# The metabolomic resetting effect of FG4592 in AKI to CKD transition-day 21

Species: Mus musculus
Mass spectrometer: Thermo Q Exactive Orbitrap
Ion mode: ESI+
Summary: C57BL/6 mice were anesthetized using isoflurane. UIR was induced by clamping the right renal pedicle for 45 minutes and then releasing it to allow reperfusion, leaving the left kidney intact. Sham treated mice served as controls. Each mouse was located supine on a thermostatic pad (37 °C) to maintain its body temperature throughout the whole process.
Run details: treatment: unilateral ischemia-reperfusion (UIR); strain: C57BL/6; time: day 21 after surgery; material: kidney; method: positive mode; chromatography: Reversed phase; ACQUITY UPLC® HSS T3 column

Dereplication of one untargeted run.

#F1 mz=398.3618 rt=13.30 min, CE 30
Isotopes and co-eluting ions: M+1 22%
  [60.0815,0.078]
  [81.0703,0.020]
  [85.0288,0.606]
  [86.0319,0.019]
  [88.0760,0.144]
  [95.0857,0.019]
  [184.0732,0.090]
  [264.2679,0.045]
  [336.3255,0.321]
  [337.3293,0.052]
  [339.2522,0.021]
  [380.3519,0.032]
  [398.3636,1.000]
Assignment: Peaks explained: 380.3519 C24H46NO2+, 336.3255 C22H42NO+, 88.0760 C4H10NO+, 85.0288 C4H5O2+, 60.0815 C3H10N+. Best ion formula, uncertain: C24H48NO3+. (p = 0.76)

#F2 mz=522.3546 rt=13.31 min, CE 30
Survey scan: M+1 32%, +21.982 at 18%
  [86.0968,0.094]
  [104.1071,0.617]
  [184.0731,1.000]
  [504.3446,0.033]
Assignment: Main product ions: 184.0731 C5H15NO4P+, 104.1071 C5H14NO+, 86.0968 C5H12N+. Level 3: LPC 18:1 | C26H52NO7P | [M+H]+.

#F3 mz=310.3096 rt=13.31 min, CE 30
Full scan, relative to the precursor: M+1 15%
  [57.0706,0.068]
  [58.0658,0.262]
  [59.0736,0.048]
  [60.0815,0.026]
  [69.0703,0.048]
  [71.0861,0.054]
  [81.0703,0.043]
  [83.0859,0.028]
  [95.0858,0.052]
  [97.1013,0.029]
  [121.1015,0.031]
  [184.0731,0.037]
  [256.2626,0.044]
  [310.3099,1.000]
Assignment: Fragment formulas: 95.0858 C7H11+, 81.0703 C6H9+, 71.0861 C5H11+, 69.0703 C5H9+, 58.0658 C3H8N+, 57.0706 C4H9+. The ion is C20H40NO+. (p = 0.90)
